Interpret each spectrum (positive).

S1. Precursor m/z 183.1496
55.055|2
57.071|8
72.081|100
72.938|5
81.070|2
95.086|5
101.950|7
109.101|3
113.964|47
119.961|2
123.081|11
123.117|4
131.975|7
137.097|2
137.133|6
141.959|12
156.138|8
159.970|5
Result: Ion C10H19N2O+, likely [M+H]+ of C10H18N2O; structure open. Confidence 0.94. Eluted at 3.3 min.
Peaks:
- m/z 57.071 C4H9+
- m/z 72.081 C4H10N+
- m/z 95.086 C7H11+
- m/z 123.081 C8H11O+
- m/z 123.117 C9H15+
- m/z 156.138 C9H18NO+

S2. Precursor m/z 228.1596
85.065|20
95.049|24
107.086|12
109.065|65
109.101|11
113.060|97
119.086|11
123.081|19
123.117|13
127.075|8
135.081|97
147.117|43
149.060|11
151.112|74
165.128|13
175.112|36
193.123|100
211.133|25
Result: Ion formula C12H22NO3+; adduct and structure open. Confidence 1.00. Eluted at 3.5 min.
Peaks:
- m/z 85.065 C5H9O+
- m/z 95.049 C6H7O+
- m/z 107.086 C8H11+
- m/z 109.065 C7H9O+
- m/z 109.101 C8H13+
- m/z 113.060 C6H9O2+
- m/z 119.086 C9H11+
- m/z 123.081 C8H11O+
- m/z 123.117 C9H15+
- m/z 127.075 C7H11O2+
- m/z 135.081 C9H11O+
- m/z 147.117 C11H15+
- m/z 151.112 C10H15O+
- m/z 165.128 C11H17O+
- m/z 175.112 C12H15O+
- m/z 193.123 C12H17O2+
- m/z 211.133 C12H19O3+

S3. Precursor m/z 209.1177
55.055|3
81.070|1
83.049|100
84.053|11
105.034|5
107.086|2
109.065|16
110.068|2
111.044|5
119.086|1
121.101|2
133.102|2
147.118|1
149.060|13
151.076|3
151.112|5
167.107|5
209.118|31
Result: Ion formula C12H17O3+; adduct and structure open. Confidence 0.99. Eluted at 3.6 min.
Peaks:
- m/z 83.049 C5H7O+
- m/z 105.034 C7H5O+
- m/z 109.065 C7H9O+
- m/z 111.044 C6H7O2+
- m/z 149.060 C9H9O2+
- m/z 151.112 C10H15O+
- m/z 167.107 C10H15O2+
- m/z 209.118 precursor

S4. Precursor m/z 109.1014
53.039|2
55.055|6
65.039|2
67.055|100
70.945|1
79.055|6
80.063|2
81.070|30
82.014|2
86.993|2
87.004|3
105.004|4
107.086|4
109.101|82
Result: Ion formula C8H13+; adduct and structure open. Confidence 1.00. Eluted at 3.6 min.
Peaks:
- m/z 55.055 C4H7+
- m/z 67.055 C5H7+
- m/z 79.055 C6H7+
- m/z 81.070 C6H9+
- m/z 109.101 precursor

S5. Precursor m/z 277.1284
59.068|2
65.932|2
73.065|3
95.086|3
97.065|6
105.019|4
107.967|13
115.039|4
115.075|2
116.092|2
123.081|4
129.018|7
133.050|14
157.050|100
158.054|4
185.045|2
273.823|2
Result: Triethyl citrate, CCOC(=O)CC(O)(CC(=O)OCC)C(=O)OCC; C12H20O7, [M+H]+. No standard was run. Likely class: Carboxylic acids and derivatives. Confidence 0.91. Eluted at 3.7 min.
Peaks:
- m/z 97.065 C6H9O+
- m/z 105.019 C3H5O4+
- m/z 123.081 C8H11O+
- m/z 129.018 C5H5O4+
- m/z 133.050 C5H9O4+
- m/z 157.050 C7H9O4+
Ranked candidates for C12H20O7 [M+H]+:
- Triethyl citrate, CCOC(=O)CC(O)(CC(=O)OCC)C(=O)OCC 0.91
- other 0.09

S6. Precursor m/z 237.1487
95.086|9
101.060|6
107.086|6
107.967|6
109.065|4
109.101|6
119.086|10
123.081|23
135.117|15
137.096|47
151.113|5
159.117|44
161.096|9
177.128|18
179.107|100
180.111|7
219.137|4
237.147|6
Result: Ion formula C14H21O3+; adduct and structure open. Confidence 1.00. Eluted at 3.8 min.
Peaks:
- m/z 95.086 C7H11+
- m/z 101.060 C5H9O2+
- m/z 107.086 C8H11+
- m/z 109.065 C7H9O+
- m/z 109.101 C8H13+
- m/z 119.086 C9H11+
- m/z 123.081 C8H11O+
- m/z 135.117 C10H15+
- m/z 137.096 C9H13O+
- m/z 151.113 C10H15O+
- m/z 159.117 C12H15+
- m/z 161.096 C11H13O+
- m/z 177.128 C12H17O+
- m/z 179.107 C11H15O2+
- m/z 237.147 precursor

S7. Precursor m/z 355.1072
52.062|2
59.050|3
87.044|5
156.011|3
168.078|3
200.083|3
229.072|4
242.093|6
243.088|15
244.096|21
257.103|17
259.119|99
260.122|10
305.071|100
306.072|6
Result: Ion C14H19N4O5S+, likely [M+H]+ of C14H18N4O5S; structure open. Confidence 0.96. Eluted at 3.8 min.
Peaks:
- m/z 87.044 C4H7O2+
- m/z 242.093 C13H12N3O2+
- m/z 243.088 C12H11N4O2+
- m/z 244.096 C12H12N4O2+•
- m/z 257.103 C13H13N4O2+
- m/z 259.119 C13H15N4O2+
- m/z 305.071 C13H13N4O3S+

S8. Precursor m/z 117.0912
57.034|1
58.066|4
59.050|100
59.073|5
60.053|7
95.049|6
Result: Ion formula C6H13O2+; adduct and structure open. Confidence 1.00. Eluted at 4.0 min.
Peaks:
- m/z 59.050 C3H7O+

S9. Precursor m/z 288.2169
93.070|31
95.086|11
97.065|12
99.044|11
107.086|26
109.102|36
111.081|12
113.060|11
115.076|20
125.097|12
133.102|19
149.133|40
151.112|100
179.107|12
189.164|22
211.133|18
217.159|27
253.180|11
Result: Ion C15H30NO4+, likely [M+NH4]+ of C15H26O4; structure open. Confidence 0.96. Eluted at 4.1 min.
Peaks:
- m/z 93.070 C7H9+
- m/z 95.086 C7H11+
- m/z 97.065 C6H9O+
- m/z 99.044 C5H7O2+
- m/z 107.086 C8H11+
- m/z 109.102 C8H13+
- m/z 111.081 C7H11O+
- m/z 113.060 C6H9O2+
- m/z 115.076 C6H11O2+
- m/z 125.097 C8H13O+
- m/z 133.102 C10H13+
- m/z 149.133 C11H17+
- m/z 151.112 C10H15O+
- m/z 189.164 C14H21+
- m/z 211.133 C12H19O3+
- m/z 217.159 C15H21O+
- m/z 253.180 C15H25O3+

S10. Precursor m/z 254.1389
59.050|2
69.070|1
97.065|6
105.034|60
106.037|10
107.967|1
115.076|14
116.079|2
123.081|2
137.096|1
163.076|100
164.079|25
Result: Ion C13H20NO4+, likely [M+NH4]+ of C13H16O4; structure open. Confidence 0.93. Eluted at 4.1 min.
Peaks:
- m/z 97.065 C6H9O+
- m/z 105.034 C7H5O+
- m/z 115.076 C6H11O2+
- m/z 163.076 C10H11O2+

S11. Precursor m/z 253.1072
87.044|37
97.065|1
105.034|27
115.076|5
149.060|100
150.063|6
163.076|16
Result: Ion C13H17O5+, likely [M+H]+ of C13H16O5; structure open. Likely class: Benzene and substituted derivatives. Confidence 0.97. Eluted at 4.1 min.
Peaks:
- m/z 87.044 C4H7O2+
- m/z 105.034 C7H5O+
- m/z 115.076 C6H11O2+
- m/z 149.060 C9H9O2+
- m/z 163.076 C10H11O2+

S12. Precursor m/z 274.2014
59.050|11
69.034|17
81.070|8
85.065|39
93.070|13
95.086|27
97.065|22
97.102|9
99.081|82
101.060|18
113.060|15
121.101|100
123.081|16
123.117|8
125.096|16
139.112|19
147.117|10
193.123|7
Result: Ion formula C14H28NO4+; adduct and structure open. Confidence 0.98. Eluted at 4.2 min.
Peaks:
- m/z 59.050 C3H7O+
- m/z 69.034 C4H5O+
- m/z 81.070 C6H9+
- m/z 85.065 C5H9O+
- m/z 93.070 C7H9+
- m/z 95.086 C7H11+
- m/z 97.065 C6H9O+
- m/z 97.102 C7H13+
- m/z 99.081 C6H11O+
- m/z 101.060 C5H9O2+
- m/z 113.060 C6H9O2+
- m/z 121.101 C9H13+
- m/z 123.081 C8H11O+
- m/z 123.117 C9H15+
- m/z 125.096 C8H13O+
- m/z 139.112 C9H15O+
- m/z 147.117 C11H15+
- m/z 193.123 C12H17O2+

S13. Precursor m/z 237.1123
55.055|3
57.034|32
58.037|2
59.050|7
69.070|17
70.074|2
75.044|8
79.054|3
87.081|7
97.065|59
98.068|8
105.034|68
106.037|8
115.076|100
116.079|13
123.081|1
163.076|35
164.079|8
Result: Ion C13H17O4+, likely [M+H]+ of C13H16O4; structure open. Likely class: Benzene and substituted derivatives. Confidence 0.92. Eluted at 4.2 min.
Peaks:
- m/z 57.034 C3H5O+
- m/z 59.050 C3H7O+
- m/z 69.070 C5H9+
- m/z 75.044 C3H7O2+
- m/z 87.081 C5H11O+
- m/z 97.065 C6H9O+
- m/z 105.034 C7H5O+
- m/z 115.076 C6H11O2+
- m/z 163.076 C10H11O2+

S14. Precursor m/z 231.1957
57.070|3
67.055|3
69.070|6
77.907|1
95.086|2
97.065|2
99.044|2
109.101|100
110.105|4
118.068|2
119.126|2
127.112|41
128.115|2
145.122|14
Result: Ion C13H27O3+, likely [M+H]+ of C13H26O3; structure open. Likely class: Fatty Acyls. Confidence 0.99. Eluted at 4.2 min.
Peaks:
- m/z 69.070 C5H9+
- m/z 109.101 C8H13+
- m/z 127.112 C8H15O+
- m/z 145.122 C8H17O2+

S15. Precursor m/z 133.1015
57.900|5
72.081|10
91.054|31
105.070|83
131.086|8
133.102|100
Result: Ion formula C10H13+; adduct and structure open. Confidence 1.00. Eluted at 4.3 min.
Peaks:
- m/z 91.054 C7H7+
- m/z 105.070 C8H9+
- m/z 133.102 precursor

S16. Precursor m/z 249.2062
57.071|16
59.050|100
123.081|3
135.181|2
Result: Ion C13H29O4+, likely [M+H]+ of C13H28O4; structure open. Likely class: Organooxygen compounds. Confidence 0.97. Eluted at 4.3 min.
Peaks:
- m/z 57.071 C4H9+
- m/z 59.050 C3H7O+
Ranked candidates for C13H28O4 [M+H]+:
- Tripropylene glycol butyl ether, CCCCOC(CC)OC(C)COC(O)CC 0.13
- 2-[2-[2-(2-methylpropoxy)propoxy]propoxy]propan-1-ol, CC(C)COC(C)COC(C)COC(C)CO 0.03
- Tri(propylene glycol) butyl ether, CCCCOCC(C)OCC(C)OCC(C)O 0.03
- other 0.81

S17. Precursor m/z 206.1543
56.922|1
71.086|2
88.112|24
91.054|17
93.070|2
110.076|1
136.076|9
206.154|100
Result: Ion C13H20NO+, likely [M+H]+ of C13H19NO; structure open. Confidence 1.00. Eluted at 4.4 min.
Peaks:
- m/z 71.086 C5H11+
- m/z 88.112 C5H14N+
- m/z 91.054 C7H7+
- m/z 93.070 C7H9+
- m/z 136.076 C8H10NO+
- m/z 206.154 precursor
Ranked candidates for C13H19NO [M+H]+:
- N-pentyl-2-phenylacetamide, CCCCCNC(=O)Cc1ccccc1 0.09
- N-(2-methylbutyl)-2-phenylacetamide, CCC(C)CNC(=O)Cc1ccccc1 0.07
- other 0.84

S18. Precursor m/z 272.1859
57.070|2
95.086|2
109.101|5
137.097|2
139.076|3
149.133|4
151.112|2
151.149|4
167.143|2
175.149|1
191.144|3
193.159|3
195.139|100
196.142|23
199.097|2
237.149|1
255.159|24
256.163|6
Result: Ion formula C14H26NO4+; adduct and structure open. Confidence 1.00. Eluted at 4.4 min.
Peaks:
- m/z 109.101 C8H13+
- m/z 195.139 C12H19O2+
- m/z 255.159 C14H23O4+

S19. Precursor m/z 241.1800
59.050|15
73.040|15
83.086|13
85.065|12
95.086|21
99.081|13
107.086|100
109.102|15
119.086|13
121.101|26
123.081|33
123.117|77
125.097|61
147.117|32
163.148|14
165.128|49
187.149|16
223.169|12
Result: Ion formula C14H25O3+; adduct and structure open. Confidence 1.00. Eluted at 4.4 min.
Peaks:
- m/z 59.050 C3H7O+
- m/z 83.086 C6H11+
- m/z 85.065 C5H9O+
- m/z 95.086 C7H11+
- m/z 99.081 C6H11O+
- m/z 107.086 C8H11+
- m/z 109.102 C8H13+
- m/z 119.086 C9H11+
- m/z 121.101 C9H13+
- m/z 123.081 C8H11O+
- m/z 123.117 C9H15+
- m/z 125.097 C8H13O+
- m/z 147.117 C11H15+
- m/z 163.148 C12H19+
- m/z 165.128 C11H17O+
- m/z 187.149 C14H19+
- m/z 223.169 C14H23O2+

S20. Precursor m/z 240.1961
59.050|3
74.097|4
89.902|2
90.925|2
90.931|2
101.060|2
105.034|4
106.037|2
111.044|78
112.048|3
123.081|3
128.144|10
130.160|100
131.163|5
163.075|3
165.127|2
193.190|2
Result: Ion C14H26NO2+, likely [M+H]+ of C14H25NO2; structure open. Confidence 0.91. Eluted at 4.6 min.
Peaks:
- m/z 111.044 C6H7O2+
- m/z 128.144 C8H18N+
- m/z 130.160 C8H20N+
Ranked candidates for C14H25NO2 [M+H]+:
- [5-[(octylamino)methyl]furan-2-yl]methanol, CCCCCCCCNCc1ccc(CO)o1 0.45
- [5-[(dibutylamino)methyl]furan-2-yl]methanol, CCCCN(CCCC)Cc1ccc(CO)o1 0.24
- [5-[[bis(2-methylpropyl)amino]methyl]furan-2-yl]methanol, CC(C)CN(Cc1ccc(CO)o1)CC(C)C 0.04
- other 0.27

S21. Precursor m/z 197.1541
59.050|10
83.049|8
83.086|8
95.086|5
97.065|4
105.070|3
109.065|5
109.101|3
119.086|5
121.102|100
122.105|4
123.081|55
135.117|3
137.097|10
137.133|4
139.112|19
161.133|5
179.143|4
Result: Ion formula C12H21O2+; adduct and structure open. Confidence 1.00. Eluted at 4.6 min.
Peaks:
- m/z 59.050 C3H7O+
- m/z 83.049 C5H7O+
- m/z 83.086 C6H11+
- m/z 95.086 C7H11+
- m/z 97.065 C6H9O+
- m/z 109.065 C7H9O+
- m/z 119.086 C9H11+
- m/z 121.102 C9H13+
- m/z 123.081 C8H11O+
- m/z 137.097 C9H13O+
- m/z 139.112 C9H15O+
- m/z 161.133 C12H17+

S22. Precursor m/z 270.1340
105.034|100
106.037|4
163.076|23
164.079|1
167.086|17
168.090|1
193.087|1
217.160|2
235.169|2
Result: Ion C13H20NO5+, likely [M+NH4]+ of C13H16O5; structure open. Likely class: Benzene and substituted derivatives. Confidence 0.95. Eluted at 4.6 min.
Peaks:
- m/z 105.034 C7H5O+
- m/z 163.076 C10H11O2+

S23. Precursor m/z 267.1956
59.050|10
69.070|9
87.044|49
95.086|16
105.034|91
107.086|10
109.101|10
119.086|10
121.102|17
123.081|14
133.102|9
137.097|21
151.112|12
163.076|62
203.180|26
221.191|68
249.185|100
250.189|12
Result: Ion formula C16H27O3+; adduct and structure open. Confidence 1.00. Eluted at 4.8 min.
Peaks:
- m/z 59.050 C3H7O+
- m/z 69.070 C5H9+
- m/z 87.044 C4H7O2+
- m/z 95.086 C7H11+
- m/z 105.034 C7H5O+
- m/z 107.086 C8H11+
- m/z 109.101 C8H13+
- m/z 119.086 C9H11+
- m/z 121.102 C9H13+
- m/z 123.081 C8H11O+
- m/z 133.102 C10H13+
- m/z 137.097 C9H13O+
- m/z 151.112 C10H15O+
- m/z 203.180 C15H23+
- m/z 221.191 C15H25O+
- m/z 249.185 C16H25O2+

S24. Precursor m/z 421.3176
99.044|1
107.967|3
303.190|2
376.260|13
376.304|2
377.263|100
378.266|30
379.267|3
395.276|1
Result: Not annotated. Eluted at 4.9 min.

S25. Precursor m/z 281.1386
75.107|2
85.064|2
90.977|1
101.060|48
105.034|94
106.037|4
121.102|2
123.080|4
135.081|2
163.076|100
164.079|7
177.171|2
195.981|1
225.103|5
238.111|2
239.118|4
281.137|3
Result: Ion C15H21O5+, likely [M+H]+ of C15H20O5; structure open. Likely class: Benzene and substituted derivatives. Confidence 0.97. Eluted at 4.9 min.
Peaks:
- m/z 101.060 C5H9O2+
- m/z 105.034 C7H5O+
- m/z 163.076 C10H11O2+
- m/z 281.137 precursor

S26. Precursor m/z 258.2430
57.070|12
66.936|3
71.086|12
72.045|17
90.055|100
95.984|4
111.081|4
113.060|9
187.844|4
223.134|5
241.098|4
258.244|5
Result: Ion C15H32NO2+, likely [M+H]+ of C15H31NO2; structure open. Confidence 0.95. Eluted at 5.0 min.
Peaks:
- m/z 57.070 C4H9+
- m/z 71.086 C5H11+
- m/z 72.045 C3H6NO+
- m/z 90.055 C3H8NO2+
- m/z 111.081 C7H11O+
- m/z 113.060 C6H9O2+
- m/z 258.244 precursor

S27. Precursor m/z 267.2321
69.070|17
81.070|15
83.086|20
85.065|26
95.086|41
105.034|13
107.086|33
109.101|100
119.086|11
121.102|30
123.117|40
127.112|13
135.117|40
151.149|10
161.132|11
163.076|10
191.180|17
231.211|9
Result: Ion C17H31O2+, likely [M+H]+ of C17H30O2; structure open. Confidence 0.78. Eluted at 5.0 min.
Peaks:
- m/z 69.070 C5H9+
- m/z 81.070 C6H9+
- m/z 83.086 C6H11+
- m/z 85.065 C5H9O+
- m/z 95.086 C7H11+
- m/z 107.086 C8H11+
- m/z 109.101 C8H13+
- m/z 119.086 C9H11+
- m/z 121.102 C9H13+
- m/z 123.117 C9H15+
- m/z 127.112 C8H15O+
- m/z 135.117 C10H15+
- m/z 151.149 C11H19+
- m/z 191.180 C14H23+
- m/z 231.211 C17H27+

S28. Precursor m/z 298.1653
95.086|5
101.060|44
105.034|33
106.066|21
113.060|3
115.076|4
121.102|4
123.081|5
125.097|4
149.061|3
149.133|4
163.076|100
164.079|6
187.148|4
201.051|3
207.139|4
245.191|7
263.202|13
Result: Ion formula C15H24NO5+; adduct and structure open. Confidence 1.00. Eluted at 5.0 min.
Peaks:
- m/z 95.086 C7H11+
- m/z 101.060 C5H9O2+
- m/z 105.034 C7H5O+
- m/z 123.081 C8H11O+
- m/z 163.076 C10H11O2+

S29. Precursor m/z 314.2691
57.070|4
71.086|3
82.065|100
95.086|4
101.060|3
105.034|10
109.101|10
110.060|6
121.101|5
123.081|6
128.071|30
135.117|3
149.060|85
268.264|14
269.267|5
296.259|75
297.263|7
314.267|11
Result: Ion C18H36NO3+, likely [M+H]+ of C18H35NO3; structure open. Confidence 0.88. Eluted at 5.1 min.
Peaks:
- m/z 57.070 C4H9+
- m/z 82.065 C5H8N+
- m/z 105.034 C7H5O+
- m/z 109.101 C8H13+
- m/z 110.060 C6H8NO+
- m/z 121.101 C9H13+
- m/z 123.081 C8H11O+
- m/z 128.071 C6H10NO2+
- m/z 268.264 C17H34NO+
- m/z 296.259 C18H34NO2+
- m/z 314.267 precursor

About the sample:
Organism: Homo sapiens
Mass spectrometer: Q Exactive
Study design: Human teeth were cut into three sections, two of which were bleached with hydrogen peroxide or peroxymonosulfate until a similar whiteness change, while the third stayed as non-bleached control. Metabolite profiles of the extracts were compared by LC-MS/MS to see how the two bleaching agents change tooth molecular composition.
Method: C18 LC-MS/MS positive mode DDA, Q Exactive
Material: tooth crown (enamel and dentin)
Treatment: no bleaching (control)
Title: phase 3 300 human teeth samples
